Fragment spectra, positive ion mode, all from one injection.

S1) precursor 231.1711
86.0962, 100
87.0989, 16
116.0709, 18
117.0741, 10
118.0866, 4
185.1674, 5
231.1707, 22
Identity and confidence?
Ion formula C11H23N2O3+; adduct and structure open. Likely class: Carboxylic acids and derivatives. (p = 1.00). RT = 156 s.
Annotated peaks: 231.1707 = C11H23N2O3+ (precursor) | 118.0866 = C5H12NO2+ | 116.0709 = C5H10NO2+ | 86.0962 = C5H12N+

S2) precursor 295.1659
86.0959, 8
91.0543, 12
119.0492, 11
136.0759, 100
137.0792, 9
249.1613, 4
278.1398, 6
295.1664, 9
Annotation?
C15H22N2O4, seen as [M+H]+. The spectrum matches H-Tyr-Leu-OH, CC(C)CC(NC(=O)C(N)Cc1ccc(O)cc1)C(=O)O (MSI level 2). The isomer H-Tyr-Ile-OH (CCC(C)C(NC(=O)C(N)Cc1ccc(O)cc1)C(=O)O) fits about as well. (Organic acids and derivatives > Carboxylic acids and derivatives). RT = 160 s.
Annotated peaks: 295.1664 = C15H23N2O4+ (precursor) | 278.1398 = C15H20NO4+ (loss of NH3) | 136.0759 = C8H10NO+ | 119.0492 = C8H7O+ | 91.0543 = C7H7+ | 86.0959 = C5H12N+

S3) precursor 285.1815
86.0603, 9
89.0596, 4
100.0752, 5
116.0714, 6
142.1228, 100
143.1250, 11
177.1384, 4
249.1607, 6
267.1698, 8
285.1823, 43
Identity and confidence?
Likely formula C14H24N2O4 ([M+H]+, ion C14H25N2O4+). Likely class: Carboxylic acids and derivatives. (p = 0.94). RT = 161 s.
Annotated peaks: 285.1823 = C14H25N2O4+ (precursor) | 267.1698 = C14H23N2O3+ (loss of H2O) | 249.1607 = C14H21N2O2+ (loss of 2 H2O) | 177.1384 = C11H17N2+ | 142.1228 = C8H16NO+ | 116.0714 = C5H10NO2+ | 100.0752 = C5H10NO+ | 86.0603 = C4H8NO+

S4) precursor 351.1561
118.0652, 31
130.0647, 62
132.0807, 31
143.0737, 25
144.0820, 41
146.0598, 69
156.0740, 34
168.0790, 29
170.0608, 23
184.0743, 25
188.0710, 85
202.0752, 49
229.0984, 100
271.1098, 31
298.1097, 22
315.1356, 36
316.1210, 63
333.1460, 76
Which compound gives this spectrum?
Likely formula C17H22N2O6 ([M+H]+, ion C17H23N2O6+). (p = 0.98). RT = 162 s.
Annotated peaks: 333.1460 = C17H21N2O5+ (loss of H2O) | 315.1356 = C17H19N2O4+ (loss of 2 H2O) | 229.0984 = C13H13N2O2+ | 188.0710 = C11H10NO2+ | 170.0608 = C11H8NO+ | 168.0790 = C9H12O3+• | 146.0598 = C9H8NO+ | 143.0737 = C10H9N+• | 132.0807 = C9H10N+ | 130.0647 = C9H8N+ | 118.0652 = C8H8N+

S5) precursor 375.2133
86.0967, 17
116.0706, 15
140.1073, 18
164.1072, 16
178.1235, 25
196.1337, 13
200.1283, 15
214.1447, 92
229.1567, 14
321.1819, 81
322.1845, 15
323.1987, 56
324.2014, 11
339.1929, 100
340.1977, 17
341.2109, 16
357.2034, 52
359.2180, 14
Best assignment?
Likely formula C17H30N2O7 ([M+H]+, ion C17H31N2O7+). (p = 0.80). RT = 163 s.
Annotated peaks: 357.2034 = C17H29N2O6+ (loss of H2O) | 339.1929 = C17H27N2O5+ (loss of 2 H2O) | 321.1819 = C17H25N2O4+ (loss of 3 H2O) | 214.1447 = C11H20NO3+ | 200.1283 = C10H18NO3+ | 196.1337 = C11H18NO2+ | 178.1235 = C11H16NO+ | 164.1072 = C10H14NO+ | 140.1073 = C8H14NO+ | 116.0706 = C5H10NO2+ | 86.0967 = C5H12N+

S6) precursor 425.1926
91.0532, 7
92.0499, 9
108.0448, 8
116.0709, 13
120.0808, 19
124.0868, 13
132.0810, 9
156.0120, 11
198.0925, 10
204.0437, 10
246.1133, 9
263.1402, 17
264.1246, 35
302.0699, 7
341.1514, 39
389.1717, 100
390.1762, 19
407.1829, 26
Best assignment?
Likely formula C20H28N2O8 ([M+H]+, ion C20H29N2O8+). Likely class: Carboxylic acids and derivatives. (p = 0.97). RT = 166 s.
Chance of each structure for C20H28N2O8 [M+H]+: O=C(CNC(Cc1ccccc1)C(=O)N1CCCC1C(=O)O)C(O)C(O)C(O)CO (in silico), p=11% | O=C(O)C1CCCN1C(=O)C(Cc1ccccc1)NCC1(O)OC(CO)C(O)C1O (in silico), p=4% | not listed, p=85%
Annotated peaks: 407.1829 = C20H27N2O7+ (loss of H2O) | 389.1717 = C20H25N2O6+ (loss of 2 H2O) | 341.1514 = C19H21N2O4+ (loss of CH8O4) | 263.1402 = C14H19N2O3+ | 246.1133 = C14H16NO3+ | 198.0925 = C13H12NO+ | 132.0810 = C9H10N+ | 120.0808 = C8H10N+ | 116.0709 = C5H10NO2+ | 108.0448 = C6H6NO+ | 92.0499 = C6H6N+

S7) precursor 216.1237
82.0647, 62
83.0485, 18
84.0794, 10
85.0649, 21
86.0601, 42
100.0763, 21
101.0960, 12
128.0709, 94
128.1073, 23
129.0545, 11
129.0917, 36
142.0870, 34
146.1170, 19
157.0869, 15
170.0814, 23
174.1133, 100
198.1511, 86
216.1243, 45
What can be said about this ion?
Ion formula C10H18NO4+; adduct and structure open. (p = 0.99). RT = 166 s.
Annotated peaks: 216.1243 = C10H18NO4+ (precursor) | 174.1133 = C8H16NO3+ (loss of C2H2O) | 170.0814 = C8H12NO3+ (loss of C2H6O) | 157.0869 = C8H13O3+ (loss of C2H5NO) | 146.1170 = C7H16NO2+ (loss of C3H2O2) | 142.0870 = C7H12NO2+ (loss of C3H6O2) | 129.0917 = C7H13O2+ (loss of C3H5NO2) | 129.0545 = C6H9O3+ (loss of C4H9NO) | 128.1073 = C7H14NO+ (loss of C3H4O3) | 128.0709 = C6H10NO2+ (loss of C4H8O2) | 101.0960 = C6H13O+ | 100.0763 = C5H10NO+ | 86.0601 = C4H8NO+ | 85.0649 = C5H9O+ | 83.0485 = C5H7O+ | 82.0647 = C5H8N+

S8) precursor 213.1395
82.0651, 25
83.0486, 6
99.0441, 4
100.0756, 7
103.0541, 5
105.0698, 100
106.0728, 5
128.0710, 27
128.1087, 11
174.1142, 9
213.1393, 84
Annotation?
Ion formula C14H17N2+; adduct and structure open. (p = 0.99). RT = 168 s.
Chance of each structure for C14H17N2 [M]+: 4-methyl-1-[(3-methylphenyl)methyl]pyridin-1-ium-2-amine, Cc1cccc(C[n+]2ccc(C)cc2N)c1, p=13% | 3-methyl-1-[(3-methylphenyl)methyl]pyridin-1-ium-2-amine, Cc1cccc(C[n+]2cccc(C)c2N)c1, p=11% | 5-methyl-1-[(3-methylphenyl)methyl]pyridin-1-ium-2-amine, Cc1cccc(C[n+]2cc(C)ccc2N)c1, p=7% | not listed, p=69%
Annotated peaks: 213.1393 = C14H17N2+ (precursor) | 105.0698 = C8H9+ | 103.0541 = C8H7+ | 82.0651 = C5H8N+

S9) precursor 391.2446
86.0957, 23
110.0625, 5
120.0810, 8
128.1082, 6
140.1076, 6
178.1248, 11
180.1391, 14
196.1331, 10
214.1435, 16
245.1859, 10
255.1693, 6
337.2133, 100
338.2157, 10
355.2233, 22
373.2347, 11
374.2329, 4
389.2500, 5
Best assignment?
Likely formula C18H34N2O7 ([M+H]+, ion C18H35N2O7+). Likely class: Carboxylic acids and derivatives. (p = 0.94). RT = 168 s.
Annotated peaks: 373.2347 = C18H33N2O6+ (loss of H2O) | 355.2233 = C18H31N2O5+ (loss of 2 H2O) | 337.2133 = C18H29N2O4+ (loss of 3 H2O) | 245.1859 = C12H25N2O3+ | 214.1435 = C11H20NO3+ | 196.1331 = C11H18NO2+ | 180.1391 = C11H18NO+ | 140.1076 = C8H14NO+ | 120.0810 = C8H10N+ | 86.0957 = C5H12N+

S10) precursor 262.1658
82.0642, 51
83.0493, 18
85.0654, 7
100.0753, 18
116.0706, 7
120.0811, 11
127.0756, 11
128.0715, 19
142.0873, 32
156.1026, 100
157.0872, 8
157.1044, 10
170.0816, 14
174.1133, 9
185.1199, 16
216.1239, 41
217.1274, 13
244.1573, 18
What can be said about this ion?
Likely formula C12H23NO5 ([M+H]+, ion C12H24NO5+). Likely class: Carboxylic acids and derivatives. (p = 0.97). RT = 169 s.
Annotated peaks: 216.1239 = C10H18NO4+ (loss of C2H6O) | 174.1133 = C8H16NO3+ (loss of C4H8O2) | 156.1026 = C8H14NO2+ | 142.0873 = C7H12NO2+ | 128.0715 = C6H10NO2+ | 127.0756 = C7H11O2+ | 120.0811 = C8H10N+ | 116.0706 = C5H10NO2+ | 100.0753 = C5H10NO+ | 85.0654 = C5H9O+ | 83.0493 = C5H7O+ | 82.0642 = C5H8N+

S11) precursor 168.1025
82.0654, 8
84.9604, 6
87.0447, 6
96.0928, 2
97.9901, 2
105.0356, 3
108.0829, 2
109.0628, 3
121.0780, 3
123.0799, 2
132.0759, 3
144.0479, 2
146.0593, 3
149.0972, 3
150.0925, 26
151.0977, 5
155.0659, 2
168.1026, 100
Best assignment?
Ion formula C9H14NO2+; adduct and structure open. (p = 0.99). RT = 190 s.
Chance of each structure for C9H13NO2 [M+H]+: Metaraminol, CC(N)C(O)c1cccc(O)c1, p=8% | Ecgonidine, CN1C2CC=C(C(=O)O)C1CC2, p=5% | not listed, p=87%
Annotated peaks: 168.1026 = C9H14NO2+ (precursor) | 150.0925 = C9H12NO+ (loss of H2O) | 123.0799 = C8H11O+ (loss of CH3NO) | 87.0447 = C4H7O2+ (loss of C5H7N) | 82.0654 = C5H8N+ (loss of C4H6O2)

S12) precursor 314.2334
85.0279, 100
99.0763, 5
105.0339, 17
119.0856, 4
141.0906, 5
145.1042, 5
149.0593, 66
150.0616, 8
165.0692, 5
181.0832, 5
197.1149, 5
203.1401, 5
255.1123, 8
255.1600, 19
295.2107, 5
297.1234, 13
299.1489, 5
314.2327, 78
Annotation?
Ion formula C17H32NO4+; adduct and structure open. Likely class: Fatty Acyls. (p = 0.99). RT = 207 s.
Annotated peaks: 314.2327 = C17H32NO4+ (precursor) | 255.1600 = C14H23O4+ (loss of C3H9N) | 149.0593 = C9H9O2+ | 141.0906 = C8H13O2+ | 119.0856 = C9H11+ | 105.0339 = C7H5O+ | 85.0279 = C4H5O2+

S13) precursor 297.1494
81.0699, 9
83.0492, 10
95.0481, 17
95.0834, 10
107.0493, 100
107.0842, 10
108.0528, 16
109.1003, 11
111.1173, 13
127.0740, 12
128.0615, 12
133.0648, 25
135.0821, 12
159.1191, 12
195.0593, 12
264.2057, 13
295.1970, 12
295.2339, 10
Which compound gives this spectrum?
Ion formula C19H21O3+; adduct and structure open. (p = 0.97). RT = 225 s.
Chance of each structure for C19H20O3 [M+H]+: Platyphyllenone, O=C(C=CCCc1ccc(O)cc1)CCc1ccc(O)cc1, p=13% | 1,7-bis(4-hydroxyphenyl)-6-hepten-3-one, O=C(CCC=Cc1ccc(O)cc1)CCc1ccc(O)cc1, p=3% | not listed, p=84%
Annotated peaks: 133.0648 = C9H9O+ | 128.0615 = C10H8+• | 111.1173 = C8H15+ | 107.0493 = C7H7O+ | 83.0492 = C5H7O+ | 81.0699 = C6H9+

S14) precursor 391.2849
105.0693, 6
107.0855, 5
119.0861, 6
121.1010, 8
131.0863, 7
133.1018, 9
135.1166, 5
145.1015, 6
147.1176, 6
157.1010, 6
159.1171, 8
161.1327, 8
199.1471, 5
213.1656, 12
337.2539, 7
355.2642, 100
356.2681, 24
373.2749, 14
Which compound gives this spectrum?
Level 2: cholic acid | C24H40O5 | [M+H-H2O]+ | CC(CCC(=O)O)C1CCC2C3C(O)CC4CC(O)CCC4(C)C3CC(O)C12C The spectrum does not separate it from CC(CCC(=O)O)C1CCC2(O)C3C(O)CC4CC(O)CCC4(C)C3CCC12C. Belongs to Lipids and lipid-like molecules > Steroids and steroid derivatives. RT = 234 s.
Annotated peaks: 373.2749 = C24H37O3+ (loss of H2O) | 355.2642 = C24H35O2+ (loss of 2 H2O) | 337.2539 = C24H33O+ (loss of 3 H2O) | 161.1327 = C12H17+ | 159.1171 = C12H15+ | 157.1010 = C12H13+ | 147.1176 = C11H15+ | 145.1015 = C11H13+ | 135.1166 = C10H15+ | 133.1018 = C10H13+ | 131.0863 = C10H11+ | 121.1010 = C9H13+ | 119.0861 = C9H11+ | 107.0855 = C8H11+ | 105.0693 = C8H9+

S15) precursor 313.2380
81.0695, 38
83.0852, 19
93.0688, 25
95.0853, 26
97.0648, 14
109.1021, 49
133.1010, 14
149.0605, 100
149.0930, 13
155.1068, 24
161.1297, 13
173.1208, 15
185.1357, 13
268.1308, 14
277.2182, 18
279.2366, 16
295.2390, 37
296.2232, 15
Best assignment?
Ion formula C18H33O4+; adduct and structure open. (p = 0.99). RT = 272 s.
Annotated peaks: 155.1068 = C9H15O2+ | 149.0605 = C9H9O2+ | 133.1010 = C10H13+ | 109.1021 = C8H13+ | 97.0648 = C6H9O+ | 95.0853 = C7H11+ | 83.0852 = C6H11+ | 81.0695 = C6H9+

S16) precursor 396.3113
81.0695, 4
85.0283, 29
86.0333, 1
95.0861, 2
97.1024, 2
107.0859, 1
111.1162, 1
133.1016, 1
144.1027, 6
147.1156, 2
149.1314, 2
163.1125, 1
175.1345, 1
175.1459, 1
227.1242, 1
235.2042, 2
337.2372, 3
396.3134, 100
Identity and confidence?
Fragments are those of a acylcarnitine. Mass fits CAR 16:2, C23H41NO4, as [M+H]+. The chain is known only by its carbons and double bonds. RT = 277 s.
Annotated peaks: 396.3134 = C23H42NO4+ (precursor) | 337.2372 = C20H33O4+ (loss of C3H9N) | 163.1125 = C11H15O+ | 144.1027 = C7H14NO2+ | 133.1016 = C10H13+ | 111.1162 = C8H15+ | 107.0859 = C8H11+ | 95.0861 = C7H11+ | 85.0283 = C4H5O2+ | 81.0695 = C6H9+

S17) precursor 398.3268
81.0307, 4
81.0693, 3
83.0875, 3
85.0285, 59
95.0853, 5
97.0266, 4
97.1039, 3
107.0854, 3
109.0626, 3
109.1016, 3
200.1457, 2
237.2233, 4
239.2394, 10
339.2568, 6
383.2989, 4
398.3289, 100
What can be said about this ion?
Ion formula C23H44NO4+; adduct and structure open. Likely class: Fatty Acyls. (p = 0.99). RT = 296 s.
Annotated peaks: 398.3289 = C23H44NO4+ (precursor) | 109.1016 = C8H13+ | 107.0854 = C8H11+ | 95.0853 = C7H11+ | 85.0285 = C4H5O2+ | 81.0693 = C6H9+

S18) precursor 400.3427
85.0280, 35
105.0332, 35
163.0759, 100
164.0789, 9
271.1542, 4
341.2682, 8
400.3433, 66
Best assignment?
Ion formula C23H46NO4+; adduct and structure open. Likely class: Fatty Acyls. (p = 1.00). RT = 326 s.
Annotated peaks: 400.3433 = C23H46NO4+ (precursor) | 341.2682 = C20H37O4+ (loss of C3H9N) | 163.0759 = C10H11O2+ | 105.0332 = C7H5O+ | 85.0280 = C4H5O2+

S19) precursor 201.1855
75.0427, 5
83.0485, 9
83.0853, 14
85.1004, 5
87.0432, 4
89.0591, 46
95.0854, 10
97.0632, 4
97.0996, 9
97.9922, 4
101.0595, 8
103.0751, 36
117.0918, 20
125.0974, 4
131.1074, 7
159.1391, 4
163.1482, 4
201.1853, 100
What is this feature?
Ion formula C12H25O2+; adduct and structure open. Likely class: Fatty Acyls. (p = 1.00). RT = 339 s.
Annotated peaks: 201.1853 = C12H25O2+ (precursor) | 131.1074 = C7H15O2+ (loss of C5H10) | 117.0918 = C6H13O2+ (loss of C6H12) | 103.0751 = C5H11O2+ (loss of C7H14) | 101.0595 = C5H9O2+ | 95.0854 = C7H11+ | 87.0432 = C4H7O2+ | 85.1004 = C6H13+ | 83.0853 = C6H11+ | 83.0485 = C5H7O+

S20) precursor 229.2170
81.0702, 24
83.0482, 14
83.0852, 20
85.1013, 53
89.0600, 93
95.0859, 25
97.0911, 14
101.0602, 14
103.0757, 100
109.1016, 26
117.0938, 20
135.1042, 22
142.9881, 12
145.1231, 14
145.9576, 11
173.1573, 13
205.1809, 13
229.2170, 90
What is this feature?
Ion formula C14H29O2+; adduct and structure open. Likely class: Fatty Acyls. (p = 1.00). RT = 389 s.
Chance of each structure for C14H28O2 [M+H]+: Ethyl dodecanoate, CCCCCCCCCCCC(=O)OCC, p=13% | Myristic acid, CCCCCCCCCCCCCC(=O)O, p=5% | not listed, p=82%
Annotated peaks: 229.2170 = C14H29O2+ (precursor) | 145.1231 = C8H17O2+ (loss of C6H12) | 109.1016 = C8H13+ | 103.0757 = C5H11O2+ | 101.0602 = C5H9O2+ | 95.0859 = C7H11+ | 85.1013 = C6H13+ | 83.0852 = C6H11+ | 83.0482 = C5H7O+ | 81.0702 = C6H9+

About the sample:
Organism or sample type: Homo sapiens
Mass spectrometer: maXis
Study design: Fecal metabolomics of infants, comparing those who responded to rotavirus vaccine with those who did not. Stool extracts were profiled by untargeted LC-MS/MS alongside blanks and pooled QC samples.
Run details: cesarean delivery: No; treatment: antibiotic use: <6 months; material: stool; extract: 90% ethanol; clinical group: rotavirus vaccine responder
Project: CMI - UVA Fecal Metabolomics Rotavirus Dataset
Tags: CMI, GNPS, Fecal, Metabolomics
